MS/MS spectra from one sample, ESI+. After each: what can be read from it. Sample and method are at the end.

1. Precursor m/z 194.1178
95.0491; 142
105.0337; 3254 C7H5O+ (C4H11NO lost)
107.0494; 317 C7H7O+ (C4H9NO lost)
135.0442; 4055 C8H7O2+ (C3H9N lost)
148.0761; 141
152.0903; 146
162.0551; 116
176.0707; 245
176.1068; 246 C11H14NO+ (H2O lost)
194.1178; 10000 precursor
Call: The ion is C11H16NO2+. (p = 0.99). Observed at 265 s.

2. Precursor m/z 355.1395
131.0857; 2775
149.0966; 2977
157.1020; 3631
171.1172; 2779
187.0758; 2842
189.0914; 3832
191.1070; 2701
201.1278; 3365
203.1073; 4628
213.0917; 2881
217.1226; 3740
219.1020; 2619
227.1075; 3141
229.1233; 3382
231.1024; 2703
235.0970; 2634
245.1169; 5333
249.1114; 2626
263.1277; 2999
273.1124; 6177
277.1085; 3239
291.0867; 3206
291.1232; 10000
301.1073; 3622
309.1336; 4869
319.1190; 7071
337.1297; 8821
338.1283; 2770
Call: No confident match or formula. Observed at 254 s.

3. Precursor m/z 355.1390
123.0809; 1765 C8H11O+
133.1014; 2291 C10H13+
145.1016; 2067 C11H13+
157.1019; 1148 C12H13+ (C5H10O8 lost)
161.0965; 1805 C11H13O+ (C6H10O7 lost)
173.0965; 2935 C12H13O+ (C5H10O7 lost)
175.0755; 1144 C11H11O2+ (C6H12O6 lost)
189.0919; 1829 C12H13O2+ (C5H10O6 lost)
201.0914; 2045 C13H13O2+ (C4H10O6 lost)
201.1272; 1881 C14H17O+ (C3H6O7 lost)
203.1072; 2900 C13H15O2+ (C4H8O6 lost)
205.0870; 1715 C12H13O3+ (C5H10O5 lost)
217.0866; 2001 C13H13O3+ (C4H10O5 lost)
217.1227; 1849 C14H17O2+ (C3H6O6 lost)
227.1068; 2361 C15H15O2+ (C2H8O6 lost)
229.1229; 2406 C15H17O2+ (C2H6O6 lost)
231.1025; 2144 C14H15O3+ (C3H8O5 lost)
245.1162; 3474
259.0966; 1873 C15H15O4+ (C2H8O4 lost)
263.0915; 2216 C14H15O5+ (C3H8O3 lost)
273.1124; 4573 C16H17O4+ (CH6O4 lost)
291.0875; 1655 C15H15O6+ (C2H8O2 lost)
291.1230; 5664 C16H19O5+ (CH2O2 + H2O lost)
301.1063; 2227
309.1343; 2842 C16H21O6+ (CH2O2 lost)
319.1187; 4087 C17H19O6+ (2 H2O lost)
337.1301; 4070
355.1380; 10000 precursor
Call: Likely formula C17H22O8 ([M+H]+, ion C17H23O8+). (p = 0.91). Observed at 235 s.

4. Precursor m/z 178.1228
91.0544; 1188 C7H7+ (C4H9NO lost)
119.0494; 3591 C8H7O+ (C3H9N lost)
132.0810; 156 C9H10N+ (C2H6O lost)
146.0602; 274
160.0760; 1047
178.1229; 10000 precursor
Call: The ion is C11H16NO+. (p = 0.99). Observed at 243 s.
Candidates for C11H16NO [M]+, with the chance of each: 19% trimethyl(phenacyl)azanium, C[N+](C)(C)CC(=O)c1ccccc1; 6% [(E)-2-(4-hydroxyphenyl)ethenyl]-trimethylazanium, C[N+](C)(C)C=Cc1ccc(O)cc1; 6% trimethyl-(4-methylbenzoyl)azanium, Cc1ccc(C(=O)[N+](C)(C)C)cc1; 4% (2-formylphenyl)methyl-trimethylazanium, C[N+](C)(C)Cc1ccccc1C=O; 65% other

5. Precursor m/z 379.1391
119.0857; 675 C9H11+
157.1015; 1533 C12H13+
171.1172; 789 C13H15+
173.0967; 760 C12H13O+
183.1171; 765 C14H15+ (C5H8O8 lost)
185.0959; 793 C13H13O+ (C6H10O7 lost)
215.1072; 746 C14H15O2+ (C5H8O6 lost)
227.1079; 2402 C15H15O2+ (C4H8O6 lost)
229.1224; 802 C15H17O2+ (C4H6O6 lost)
241.1228; 1605 C16H17O2+ (C3H6O6 lost)
255.1000; 667
269.1168; 2037 C17H17O3+ (C2H6O5 lost)
271.1326; 715 C17H19O3+ (C2H4O5 lost)
273.1127; 1782 C16H17O4+ (C3H6O4 lost)
287.1286; 2329 C17H19O4+ (C2H4O4 lost)
297.1114; 1411
297.1490; 1815
301.1084; 729 C17H17O5+ (C2H6O3 lost)
301.1448; 750 C18H21O4+ (CH2O4 lost)
315.1225; 3860 C18H19O5+ (CH2O2 + H2O lost)
315.1559; 953
319.1183; 654 C17H19O6+ (C2H4O2 lost)
333.1328; 2783 C18H21O6+ (CH2O2 lost)
343.1188; 2307 C19H19O6+ (2 H2O lost)
343.1568; 1995
361.1285; 4250 C19H21O7+ (H2O lost)
361.1677; 2087
379.1395; 10000 precursor
Call: The ion is C19H23O8+. (p = 0.98). Observed at 265 s.

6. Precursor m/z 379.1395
131.0857; 602 C10H11+
135.0810; 619 C9H11O+
159.0807; 699 C11H11O+
161.0960; 610 C11H13O+
171.1178; 718 C13H15+
189.0913; 693 C12H13O2+ (C7H10O6 lost)
199.1127; 1537 C14H15O+ (C5H8O7 lost)
213.0913; 559 C14H13O2+ (C5H10O6 lost)
227.1069; 1572 C15H15O2+ (C4H8O6 lost)
241.0858; 621 C15H13O3+ (C4H10O5 lost)
241.1226; 706 C16H17O2+ (C3H6O6 lost)
245.1180; 577 C15H17O3+ (C4H6O5 lost)
253.0857; 598 C16H13O3+ (C3H10O5 lost)
253.1232; 588 C17H17O2+ (C2H6O6 lost)
259.0973; 567 C15H15O4+ (C4H8O4 lost)
259.1333; 567 C16H19O3+ (C3H4O5 lost)
269.1174; 857 C17H17O3+ (C2H6O5 lost)
287.0934; 800
287.1283; 1562 C17H19O4+ (C2H4O4 lost)
297.1121; 1479 C18H17O4+ (CH6O4 lost)
297.1461; 654
315.1234; 2229 C18H19O5+ (CH2O2 + H2O lost)
319.1223; 1385
333.1332; 2866 C18H21O6+ (CH2O2 lost)
343.1219; 1976
361.0916; 756
361.1295; 4050 C19H21O7+ (H2O lost)
379.1405; 10000 precursor
Call: The ion is C19H23O8+. (p = 0.98). Observed at 227 s.

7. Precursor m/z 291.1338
96.0447; 568 C5H6NO+ (C10H13NO3 lost)
105.0704; 217 C8H9+ (C7H10N2O4 lost)
121.1016; 203 C9H13+ (C6H6N2O4 lost)
124.0759; 1843 C7H10NO+ (C8H9NO3 lost)
145.1016; 242 C11H13+ (C4H6N2O4 lost)
157.1013; 248 C12H13+ (C3H6N2O4 lost)
159.1176; 229 C12H15+ (C3H4N2O4 lost)
162.0922; 200 C10H12NO+ (C5H7NO3 lost)
173.1336; 190 C13H17+ (C2H2N2O4 lost)
185.0963; 283 C13H13O+ (C2H6N2O3 lost)
189.0907; 273 C12H13O2+ (C3H6N2O2 lost)
199.1123; 294 C14H15O+ (CH4N2O3 lost)
202.1228; 713 C13H16NO+ (C2H3NO3 lost)
203.1071; 187 C13H15O2+ (C2H4N2O2 lost)
215.1190; 2252 C13H15N2O+ (C2H4O3 lost)
218.1178; 233 C13H16NO2+ (C2H3NO2 lost)
227.1068; 493
228.1026; 188 C14H14NO2+ (CH5NO2 lost)
230.1182; 466 C14H16NO2+ (CH3NO2 lost)
245.1295; 3386 C14H17N2O2+ (CH2O2 lost)
245.1532; 255
246.1121; 999 C14H16NO3+ (CH3NO lost)
259.1081; 513 C14H15N2O3+ (CH4O lost)
267.8824; 210
273.1221; 1879
273.1518; 311
274.1068; 792 C15H16NO4+ (NH3 lost)
291.1331; 10000 precursor
Call: The ion is C15H19N2O4+. (p = 0.99). Observed at 238 s.

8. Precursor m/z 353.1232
109.0650; 1256 C7H9O+
145.1015; 1083 C11H13+
159.0808; 1191 C11H11O+ (C6H10O7 lost)
161.0963; 1235 C11H13O+ (C6H8O7 lost)
173.0968; 1216 C12H13O+ (C5H8O7 lost)
175.0755; 1138 C11H11O2+ (C6H10O6 lost)
187.1119; 1274 C13H15O+ (C4H6O7 lost)
189.0919; 1053 C12H13O2+ (C5H8O6 lost)
201.0913; 1842 C13H13O2+ (C4H8O6 lost)
215.1051; 1903
227.1072; 1188 C15H15O2+ (C2H6O6 lost)
229.0867; 1394 C14H13O3+ (C3H8O5 lost)
229.1228; 1059 C15H17O2+ (C2H4O6 lost)
230.1404; 1753
243.1013; 2085 C15H15O3+ (C2H6O5 lost)
243.1387; 1354
245.1179; 1741 C15H17O3+ (C2H4O5 lost)
261.1122; 2168 C15H17O4+ (C2H4O4 lost)
271.0992; 2043
271.1310; 1938
289.1082; 3538 C16H17O5+ (CH2O2 + H2O lost)
289.1444; 2437
307.1188; 2935 C16H19O6+ (CH2O2 lost)
317.1044; 2299
317.1404; 1283
335.1141; 4458 C17H19O7+ (H2O lost)
335.1538; 1672
353.1232; 10000 precursor
Call: Likely formula C17H20O8 ([M+H]+, ion C17H21O8+). (p = 0.83). Observed at 235 s.

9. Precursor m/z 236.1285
96.0809; 1355 C6H10N+ (C7H8O3 lost)
113.1076; 419
114.0916; 10000 C6H12NO+ (C7H6O2 lost)
176.1071; 204
177.0553; 278
204.1024; 2483 C12H14NO2+ (CH4O lost)
209.1653; 1586
218.1187; 266
218.1548; 255
227.1758; 1039
236.1289; 1534 precursor
Call: The ion is C13H18NO3+. (p = 1.00). Observed at 240 s.

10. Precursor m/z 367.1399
157.1013; 1534 C12H13+
159.0809; 1499 C11H11O+
171.1176; 1451 C13H15+ (C5H8O8 lost)
173.0968; 1442 C12H13O+ (C6H10O7 lost)
185.0969; 1288 C13H13O+ (C5H10O7 lost)
187.0758; 1364 C12H11O2+ (C6H12O6 lost)
189.0914; 1537 C12H13O2+ (C6H10O6 lost)
199.1119; 1458 C14H15O+ (C4H8O7 lost)
201.0917; 2203 C13H13O2+ (C5H10O6 lost)
215.1077; 1910 C14H15O2+ (C4H8O6 lost)
229.1232; 1704 C15H17O2+ (C3H6O6 lost)
233.1165; 1288
239.1071; 1497 C16H15O2+ (C2H8O6 lost)
241.1223; 1683 C16H17O2+ (C2H6O6 lost)
243.1014; 1639 C15H15O3+ (C3H8O5 lost)
257.1178; 2588 C16H17O3+ (C2H6O5 lost)
261.1132; 1978 C15H17O4+ (C3H6O4 lost)
275.1284; 2428 C16H19O4+ (C2H4O4 lost)
285.1122; 3240 C17H17O4+ (CH6O4 lost)
289.1092; 1650
303.1231; 4834 C17H19O5+ (CH2O2 + H2O lost)
303.1583; 1335
321.1345; 2639 C17H21O6+ (CH2O2 lost)
331.1184; 4424 C18H19O6+ (2 H2O lost)
331.1564; 1587
335.1209; 1456
349.1283; 5581 C18H21O7+ (H2O lost)
367.1396; 10000 precursor
Call: Likely formula C18H22O8 ([M+H]+, ion C18H23O8+). (p = 0.88). Observed at 245 s.

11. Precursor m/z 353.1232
109.0650; 1375 C7H9O+
159.0809; 1324 C11H11O+ (C6H10O7 lost)
159.1169; 1414 C12H15+ (C5H6O8 lost)
161.0965; 1741 C11H13O+ (C6H8O7 lost)
173.0968; 1787 C12H13O+ (C5H8O7 lost)
187.1119; 1715 C13H15O+ (C4H6O7 lost)
199.1119; 1631 C14H15O+ (C3H6O7 lost)
201.0912; 2576 C13H13O2+ (C4H8O6 lost)
215.1076; 2047 C14H15O2+ (C3H6O6 lost)
217.1229; 1481 C14H17O2+ (C3H4O6 lost)
229.0860; 1899 C14H13O3+ (C3H8O5 lost)
229.1231; 1748 C15H17O2+ (C2H4O6 lost)
230.1411; 1678
243.1014; 3103 C15H15O3+ (C2H6O5 lost)
245.1178; 1636 C15H17O3+ (C2H4O5 lost)
247.0973; 2229 C14H15O4+ (C3H6O4 lost)
261.1100; 2334
271.0973; 2815 C16H15O4+ (CH6O4 lost)
289.1084; 3928 C16H17O5+ (CH2O2 + H2O lost)
289.1441; 2048
299.0921; 1364 C17H15O5+ (3 H2O lost)
299.1285; 1469
307.1182; 2739 C16H19O6+ (CH2O2 lost)
317.1051; 2712
317.1414; 2203
335.1140; 5562 C17H19O7+ (H2O lost)
335.1557; 2301
353.1236; 10000 precursor
Call: Ion formula probably C17H21O8+. (p = 0.60). Observed at 229 s.

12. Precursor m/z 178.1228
91.0544; 1017 C7H7+ (C4H9NO lost)
119.0494; 3660 C8H7O+ (C3H9N lost)
160.0757; 109
178.1230; 10000 precursor
Call: The ion is C11H16NO+. (p = 0.99). Observed at 249 s.
Candidates for C11H16NO [M]+, with the chance of each: 19% trimethyl(phenacyl)azanium, C[N+](C)(C)CC(=O)c1ccccc1; 6% [(E)-2-(4-hydroxyphenyl)ethenyl]-trimethylazanium, C[N+](C)(C)C=Cc1ccc(O)cc1; 6% trimethyl-(4-methylbenzoyl)azanium, Cc1ccc(C(=O)[N+](C)(C)C)cc1; 4% (2-formylphenyl)methyl-trimethylazanium, C[N+](C)(C)Cc1ccccc1C=O; 65% other

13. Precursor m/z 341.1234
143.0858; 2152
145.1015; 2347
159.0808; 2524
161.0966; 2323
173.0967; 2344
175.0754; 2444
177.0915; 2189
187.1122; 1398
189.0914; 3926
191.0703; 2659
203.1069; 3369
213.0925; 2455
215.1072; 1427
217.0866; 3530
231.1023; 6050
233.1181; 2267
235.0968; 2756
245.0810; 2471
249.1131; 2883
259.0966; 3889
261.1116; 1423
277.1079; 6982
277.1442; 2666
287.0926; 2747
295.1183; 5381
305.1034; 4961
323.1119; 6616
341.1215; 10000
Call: Not annotated. Observed at 230 s.

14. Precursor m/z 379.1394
109.0650; 726 C7H9O+
157.1017; 687 C12H13+
159.0807; 573 C11H11O+
169.1010; 592 C13H13+
171.1172; 1125 C13H15+
211.1124; 717 C15H15O+ (C4H8O7 lost)
223.1123; 587 C16H15O+ (C3H8O7 lost)
225.1281; 1294 C16H17O+ (C3H6O7 lost)
227.1068; 1482 C15H15O2+ (C4H8O6 lost)
241.1227; 731 C16H17O2+ (C3H6O6 lost)
243.1387; 632 C16H19O2+ (C3H4O6 lost)
255.1019; 1444 C16H15O3+ (C3H8O5 lost)
255.1385; 1236 C17H19O2+ (C2H4O6 lost)
269.1182; 1694 C17H17O3+ (C2H6O5 lost)
271.1326; 1371 C17H19O3+ (C2H4O5 lost)
273.1125; 673 C16H17O4+ (C3H6O4 lost)
287.1279; 715 C17H19O4+ (C2H4O4 lost)
297.1128; 1633 C18H17O4+ (CH6O4 lost)
297.1499; 1301
315.1239; 2583 C18H19O5+ (CH2O2 + H2O lost)
315.1599; 1287
317.1388; 631 C18H21O5+ (CH2O3 lost)
333.1345; 2019 C18H21O6+ (CH2O2 lost)
343.1198; 1984
343.1565; 609
361.1285; 3118 C19H21O7+ (H2O lost)
361.1693; 1931
379.1391; 10000 precursor
Call: The ion is C19H23O8+. (p = 0.98). Observed at 258 s.

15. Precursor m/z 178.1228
91.0544; 1102 C7H7+ (C4H9NO lost)
119.0493; 3679 C8H7O+ (C3H9N lost)
160.0758; 172
178.1228; 10000 precursor
Call: The ion is C11H16NO+. (p = 0.99). Observed at 256 s.
Candidates for C11H16NO [M]+, with the chance of each: 19% trimethyl(phenacyl)azanium, C[N+](C)(C)CC(=O)c1ccccc1; 6% [(E)-2-(4-hydroxyphenyl)ethenyl]-trimethylazanium, C[N+](C)(C)C=Cc1ccc(O)cc1; 6% trimethyl-(4-methylbenzoyl)azanium, Cc1ccc(C(=O)[N+](C)(C)C)cc1; 4% (2-formylphenyl)methyl-trimethylazanium, C[N+](C)(C)Cc1ccccc1C=O; 65% other

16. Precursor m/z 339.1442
135.0809; 1283 C9H11O+
145.1012; 1337 C11H13+ (C6H10O7 lost)
157.1014; 1403 C12H13+ (C5H10O7 lost)
159.0810; 1415 C11H11O+ (C6H12O6 lost)
161.0963; 1461 C11H13O+ (C6H10O6 lost)
173.0958; 1707 C12H13O+ (C5H10O6 lost)
173.9550; 1893
187.1118; 1472 C13H15O+ (C4H8O6 lost)
189.0911; 1307 C12H13O2+ (C5H10O5 lost)
201.0906; 1820 C13H13O2+ (C4H10O5 lost)
201.1277; 1432 C14H17O+ (C3H6O6 lost)
205.0861; 1368 C12H13O3+ (C5H10O4 lost)
215.1068; 1766 C14H15O2+ (C3H8O5 lost)
219.1020; 1553 C13H15O3+ (C4H8O4 lost)
229.1223; 1804 C15H17O2+ (C2H6O5 lost)
231.1019; 1432 C14H15O3+ (C3H8O4 lost)
233.1177; 1326 C14H17O3+ (C3H6O4 lost)
247.0965; 1735 C14H15O4+ (C3H8O3 lost)
257.1173; 2856 C16H17O3+ (CH6O4 lost)
261.1134; 1467 C15H17O4+ (C2H6O3 lost)
275.0925; 1385 C15H15O5+ (C2H8O2 lost)
275.1286; 4700 C16H19O4+ (CH2O2 + H2O lost)
293.1016; 1680 C15H17O6+ (C2H6O lost)
293.1382; 2747 C16H21O5+ (CH2O2 lost)
303.1233; 3782 C17H19O5+ (2 H2O lost)
303.1596; 1693
321.1347; 4863 C17H21O6+ (H2O lost)
339.1435; 10000 precursor
Call: Likely formula C17H22O7 ([M+H]+, ion C17H23O7+). (p = 0.94). Observed at 263 s.

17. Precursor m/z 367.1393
187.1121; 1901 C13H15O+ (C5H8O7 lost)
189.0915; 1567 C12H13O2+ (C6H10O6 lost)
199.1117; 1482 C14H15O+ (C4H8O7 lost)
201.0914; 2091 C13H13O2+ (C5H10O6 lost)
215.1068; 3049 C14H15O2+ (C4H8O6 lost)
217.1235; 1528 C14H17O2+ (C4H6O6 lost)
229.1222; 2318 C15H17O2+ (C3H6O6 lost)
231.1017; 1514 C14H15O3+ (C4H8O5 lost)
233.1171; 1448 C14H17O3+ (C4H6O5 lost)
239.1074; 1486 C16H15O2+ (C2H8O6 lost)
243.1010; 2942 C15H15O3+ (C3H8O5 lost)
257.1172; 3718 C16H17O3+ (C2H6O5 lost)
259.1338; 2048 C16H19O3+ (C2H4O5 lost)
261.1125; 1642 C15H17O4+ (C3H6O4 lost)
275.1286; 2365 C16H19O4+ (C2H4O4 lost)
285.1126; 2578 C17H17O4+ (CH6O4 lost)
285.1486; 2197
289.1076; 1761 C16H17O5+ (C2H6O3 lost)
303.1223; 4526 C17H19O5+ (CH2O2 + H2O lost)
303.1600; 1924
307.1190; 1481 C16H19O6+ (C2H4O2 lost)
313.1065; 1844 C18H17O5+ (3 H2O lost)
321.1343; 3721 C17H21O6+ (CH2O2 lost)
331.1177; 5010 C18H19O6+ (2 H2O lost)
331.1557; 2952
349.1299; 7222 C18H21O7+ (H2O lost)
349.1666; 1632
367.1386; 10000 precursor
Call: The ion is C18H23O8+. May be an in-source fragment. (p = 0.99). Observed at 267 s.

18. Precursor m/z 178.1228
91.0543; 1149 C7H7+ (C4H9NO lost)
119.0494; 3926 C8H7O+ (C3H9N lost)
178.1229; 10000 precursor
Call: The ion is C11H16NO+. (p = 0.99). Observed at 261 s.

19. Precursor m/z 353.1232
109.0651; 1407 C7H9O+
125.0600; 1556 C7H9O2+
159.0809; 1412 C11H11O+ (C6H10O7 lost)
159.1175; 1442 C12H15+ (C5H6O8 lost)
161.0965; 1949 C11H13O+ (C6H8O7 lost)
171.1169; 1809 C13H15+ (C4H6O8 lost)
173.0968; 1549 C12H13O+ (C5H8O7 lost)
175.1122; 1877 C12H15O+ (C5H6O7 lost)
199.1118; 1874 C14H15O+ (C3H6O7 lost)
201.0911; 2013 C13H13O2+ (C4H8O6 lost)
203.1073; 1472 C13H15O2+ (C4H6O6 lost)
215.1071; 2437 C14H15O2+ (C3H6O6 lost)
229.0869; 2174 C14H13O3+ (C3H8O5 lost)
243.1022; 2029 C15H15O3+ (C2H6O5 lost)
243.1379; 1425
245.1176; 1742 C15H17O3+ (C2H4O5 lost)
247.0972; 1716 C14H15O4+ (C3H6O4 lost)
261.1122; 2019 C15H17O4+ (C2H4O4 lost)
271.0974; 2625 C16H15O4+ (CH6O4 lost)
271.1328; 2020
289.1079; 4556 C16H17O5+ (CH2O2 + H2O lost)
289.1442; 3701
307.1181; 3254 C16H19O6+ (CH2O2 lost)
317.1044; 2839
317.1341; 2703
335.1127; 4978 C17H19O7+ (H2O lost)
335.1523; 3018
353.1230; 10000 precursor
Call: The ion is C17H21O8+. (p = 1.00). Observed at 248 s.

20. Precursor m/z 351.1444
152.0711; 1243
157.1016; 1083 C12H13+ (C6H10O7 lost)
159.1166; 863 C12H15+ (C6H8O7 lost)
171.1174; 1218 C13H15+ (C5H8O7 lost)
185.0965; 1271 C13H13O+ (C5H10O6 lost)
199.1126; 1093 C14H15O+ (C4H8O6 lost)
203.1068; 962 C13H15O2+ (C5H8O5 lost)
213.0917; 904 C14H13O2+ (C4H10O5 lost)
213.1280; 1467 C15H17O+ (C3H6O6 lost)
215.1069; 1310 C14H15O2+ (C4H8O5 lost)
227.1071; 1113 C15H15O2+ (C3H8O5 lost)
231.1036; 834
241.1220; 1731 C16H17O2+ (C2H6O5 lost)
243.1375; 1185 C16H19O2+ (C2H4O5 lost)
245.1177; 1199 C15H17O3+ (C3H6O4 lost)
259.0947; 789
259.1345; 1594
269.1170; 1464 C17H17O3+ (CH6O4 lost)
273.1136; 1093 C16H17O4+ (C2H6O3 lost)
287.1281; 2886 C17H19O4+ (CH2O2 + H2O lost)
305.1021; 1246 C16H17O6+ (C2H6O lost)
305.1411; 1735
315.1242; 2046 C18H19O5+ (2 H2O lost)
319.1253; 1142
333.0976; 920
333.1347; 3535 C18H21O6+ (H2O lost)
333.1723; 896
351.1449; 10000 precursor
Call: Likely formula C18H22O7 ([M+H]+, ion C18H23O7+). (p = 0.85). Observed at 262 s.

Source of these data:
Source given for the study: environmental samples
MS platform: Q-Exactive
Preparation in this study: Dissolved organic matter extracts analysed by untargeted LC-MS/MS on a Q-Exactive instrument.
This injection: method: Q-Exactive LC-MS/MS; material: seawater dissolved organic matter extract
Title: DOM Scripps Pier - 02162016
Repository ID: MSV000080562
